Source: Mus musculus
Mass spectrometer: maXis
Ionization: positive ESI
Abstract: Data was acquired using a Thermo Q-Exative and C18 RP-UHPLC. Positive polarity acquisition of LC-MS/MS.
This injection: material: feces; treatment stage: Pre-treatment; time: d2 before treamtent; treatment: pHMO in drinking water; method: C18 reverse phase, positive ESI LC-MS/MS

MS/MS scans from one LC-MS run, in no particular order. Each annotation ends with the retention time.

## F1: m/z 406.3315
{73.9601, 8},{128.0652, 8},{136.0811, 12},{140.9191, 8},{192.1544, 8},{279.2213, 8},{337.2307, 8},{360.3263, 100} <C24H42NO+ (CH2O2 lost)>,{361.3376, 12} <C24H43NO+•>,{406.3280, 19} <C25H44NO3+ (precursor)>
Assignment: Ion formula C25H44NO3+; adduct and structure open. Confidence 0.95. It comes off at 8.5 min.

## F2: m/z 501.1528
{107.0491, 86} <C7H7O+>,{151.0383, 33} <C8H7O3+>,{165.0183, 54} <C8H5O4+>,{177.0180, 100} <C9H5O4+>,{195.0290, 39} <C9H7O5+>,{259.0601, 34} <C14H11O5+>,{271.0602, 62} <C15H11O5+>,{301.0721, 55} <C16H13O6+>,{313.0716, 66} <C17H13O6+ (C12H12O2 lost)>,{407.1109, 43} <C23H19O7+ (C6H6O lost)>
Assignment: Likely formula C29H24O8 ([M+H]+, ion C29H25O8+). Likely class: Diarylheptanoids. Confidence 0.94. It comes off at 5.5 min.
Chance of each structure for C29H24O8 [M+H]+: gericudranin D, O=C1c2c(O)c(Cc3ccc(O)cc3)c(O)c(Cc3ccc(O)cc3)c2OC(c2ccc(O)cc2)C1O: 0.13; not listed: 0.87

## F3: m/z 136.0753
{88.9523, 14},{90.0469, 23} <C7H6+•>,{91.0546, 100} <C7H7+ (CH3NO lost)>,{92.0404, 13},{92.0569, 17},{117.0574, 76} <C8H7N+•>,{118.0652, 69} <C8H8N+ (H2O lost)>,{119.0661, 20},{130.0562, 13},{133.9872, 11}
Assignment: Ion formula C8H10NO+; adduct and structure open. Confidence 1.00. It comes off at 3.4 min.

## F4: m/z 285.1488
{105.0686, 11},{107.0489, 100} <C7H7O+ (C11H14O2 lost)>,{108.0518, 13},{117.0706, 14} <C9H9+ (C9H12O3 lost)>,{133.0647, 41} <C9H9O+ (C9H12O2 lost)>,{144.0565, 19} <C10H8O+•>,{145.0645, 12} <C10H9O+ (C8H12O2 lost)>,{147.0809, 30} <C10H11O+ (C8H10O2 lost)>,{159.0801, 22} <C11H11O+ (C7H10O2 lost)>,{160.0845, 12}
Assignment: Ion formula C18H21O3+; adduct and structure open. Confidence 0.98. It comes off at 4.0 min.

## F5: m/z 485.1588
{165.0194, 68} <C8H5O4+>,{177.0187, 100} <C9H5O4+>,{178.0205, 31},{195.0288, 34} <C9H7O5+>,{271.0610, 46} <C15H11O5+>,{285.0734, 38},{297.0755, 55} <C17H13O5+ (C12H12O2 lost)>,{379.1179, 25} <C22H19O6+ (C7H6O lost)>,{391.1196, 31} <C23H19O6+ (C6H6O lost)>,{437.2613, 49}
Assignment: Likely formula C29H24O7 ([M+H]+, ion C29H25O7+). Confidence 0.94. It comes off at 6.1 min.
Chance of each structure for C29H24O7 [M+H]+: O=C1CC(c2ccc(O)cc2)Oc2c(Cc3cccc(O)c3)c(O)c(Cc3ccccc3O)c(O)c21 (in silico): 0.07; O=C1c2c(O)c(Cc3ccc(O)cc3)c(O)c(Cc3ccc(O)cc3)c2OC(c2ccccc2)C1O: 0.03; O=C1CC(c2ccc(O)cc2)Oc2c(Cc3ccccc3O)c(O)c(Cc3ccccc3O)c(O)c21 (in silico): 0.03; not listed: 0.87

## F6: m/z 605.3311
{130.0496, 9} <C5H8NO3+>,{147.0765, 33} <C5H11N2O3+>,{187.1436, 39},{215.1405, 21} <C10H19N2O3+>,{227.1046, 13},{236.1116, 14},{244.1291, 100} <C10H18N3O4+>,{245.1314, 19},{349.2055, 9} <C21H25N4O+>,{391.1952, 22} <C14H27N6O7+>
Assignment: Likely formula C29H44N6O8 ([M+H]+, ion C29H45N6O8+). Likely class: Polypeptides. Confidence 0.93. It comes off at 3.2 min.
Chance of each structure for C29H44N6O8 [M+H]+: CCC(C)C(NC(=O)C(N)C(C)O)C(=O)NC(Cc1ccccc1)C(=O)N1CCCC1C(=O)NC(CCC(N)=O)C(=O)O (in silico): 0.11; not listed: 0.89

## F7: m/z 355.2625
{143.0863, 87} <C11H11+>,{145.1010, 100} <C11H13+>,{157.1019, 74} <C12H13+ (C12H22O2 lost)>,{183.1183, 70} <C14H15+ (C10H20O2 lost)>,{185.1320, 72} <C14H17+ (C10H18O2 lost)>,{199.1491, 55} <C15H19+ (C9H16O2 lost)>,{209.1319, 47} <C16H17+ (C8H18O2 lost)>,{235.1494, 70},{245.1544, 50} <C16H21O2+ (C8H14 lost)>,{297.1859, 66} <C20H25O2+ (C4H10 lost)>
Assignment: Ion formula C24H35O2+; adduct and structure open. Possibly formed in the source. Confidence 0.92. It comes off at 4.9 min.

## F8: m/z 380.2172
{86.0958, 9} <C5H12N+>,{101.0702, 11} <C4H9N2O+>,{120.0459, 4},{120.0803, 8} <C8H10N+>,{124.1128, 3},{126.1284, 3},{142.1232, 21} <C8H16NO+>,{143.1190, 9} <C7H15N2O+>,{187.1447, 100} <C9H19N2O2+ (C10H11NO3 lost)>,{188.1484, 12}
Assignment: Likely formula C19H29N3O5 ([M+H]+, ion C19H30N3O5+). Likely class: Polypeptides. Confidence 0.96. It comes off at 3.2 min.
Chance of each structure for C19H29N3O5 [M+H]+: Thr-Ile-Phe, CCC(C)C(NC(=O)C(N)C(C)O)C(=O)NC(Cc1ccccc1)C(=O)O: 0.44; Thr-Leu-Phe, CC(C)CC(NC(=O)C(N)C(C)O)C(=O)NC(Cc1ccccc1)C(=O)O: 0.07; not listed: 0.49

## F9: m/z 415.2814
{119.0853, 4} <C9H11+>,{149.1313, 3},{161.1333, 3} <C12H17+>,{201.1622, 3},{215.1817, 2} <C16H23+>,{339.2684, 2},{357.2764, 8} <C22H38NaO2+ (C2H2O2 lost)>,{358.2813, 4},{413.2409, 3},{415.2818, 100} <C24H40NaO4+ (precursor)>
Assignment: [M+Na]+ of C24H40O4: Deoxycholic acid, CC(CCC(=O)O)C1CCC2C3CCC4CC(O)CCC4(C)C3CC(O)C12C, or an isomer much like it. Likely class: Steroids and steroid derivatives. Confidence 0.93. It comes off at 6.0 min.
Chance of each structure for C24H40O4 [M+Na]+: Deoxycholic acid, CC(CCC(=O)O)C1CCC2C3CCC4CC(O)CCC4(C)C3CC(O)C12C: 0.34; 1beta,3alpha-Dihydroxy-5beta-cholan-24-oic Acid, CC(CCC(=O)O)C1CCC2C3CCC4CC(O)CC(O)C4(C)C3CCC12C: 0.13; ChenoDeoxyCholic acid, CC(CCC(=O)O)C1CCC2C3C(O)CC4CC(O)CCC4(C)C3CCC12C: 0.09; CC(CCC(=O)O)C1CCC2C3CCC4CC(O)CCC4(C)C3C(O)CC12C: 0.07; 11beta,12beta-Dihydroxy-5beta-cholan-24-oic Acid, CC(CCC(=O)O)C1CCC2C3CCC4CCCCC4(C)C3C(O)C(O)C12C: 0.05; not listed: 0.32

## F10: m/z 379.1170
{107.0490, 12} <C7H7O+>,{123.0080, 5},{147.0438, 8} <C9H7O2+>,{153.0184, 10} <C7H5O4+>,{165.0188, 100} <C8H5O4+>,{166.0216, 11},{183.0287, 8} <C8H7O5+ (C14H12O lost)>,{191.0332, 4} <C10H7O4+ (C12H12O2 lost)>,{273.0754, 21} <C15H13O5+ (C7H6O lost)>,{285.0752, 15} <C16H13O5+ (C6H6O lost)>
Assignment: Likely formula C22H18O6 ([M+H]+, ion C22H19O6+). Likely class: Diarylheptanoids. Confidence 0.97. It comes off at 5.5 min.

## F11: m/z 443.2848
{107.0503, 8} <C7H7O+>,{116.0699, 23},{143.1188, 7} <C7H15N2O+>,{147.0444, 13} <C9H7O2+>,{179.0354, 9},{187.1438, 100} <C9H19N2O2+>,{206.1179, 29} <C12H16NO2+>,{207.1221, 10},{215.1380, 36} <C10H19N2O3+>,{220.1336, 12} <C13H18NO2+>
Assignment: Likely formula C21H38N4O6 ([M+H]+, ion C21H39N4O6+). Confidence 0.92. It comes off at 3.2 min.
Chance of each structure for C21H38N4O6 [M+H]+: CCC(C)C(NC(=O)C(N)C(C)O)C(=O)NC(CC(C)C)C(=O)N1CCCC1C(=O)O (in silico): 0.05; CCC(C)C(NC(=O)C(CC(C)C)NC(=O)C(N)C(C)O)C(=O)N1CCCC1C(=O)O (in silico): 0.04; CC(C)CC(NC(=O)C(N)C(C)O)C(=O)NC(CC(C)C)C(=O)N1CCCC1C(=O)O (in silico): 0.04; not listed: 0.87

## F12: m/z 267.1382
{91.0531, 17},{103.0536, 18} <C8H7+ (C10H12O2 lost)>,{105.0692, 25} <C8H9+ (C10H10O2 lost)>,{107.0489, 100} <C7H7O+ (C11H12O lost)>,{115.0563, 12},{121.0652, 11} <C8H9O+ (C10H10O lost)>,{133.0652, 25} <C9H9O+ (C9H10O lost)>,{145.0636, 13},{147.0828, 23},{159.0816, 31} <C11H11O+ (C7H8O lost)>
Assignment: Ion formula C18H19O2+; adduct and structure open. Confidence 0.99. It comes off at 4.0 min.
Chance of each structure for C18H18O2 [M+H]+: 4-[(1Z)-3-(4-hydroxyphenyl)-3-methylpenta-1,4-dienyl]phenol, C=CC(C)(C=Cc1ccc(O)cc1)c1ccc(O)cc1: 0.07; conocarpan, CC=Cc1ccc2c(c1)C(C)C(c1ccc(O)cc1)O2: 0.05; not listed: 0.88
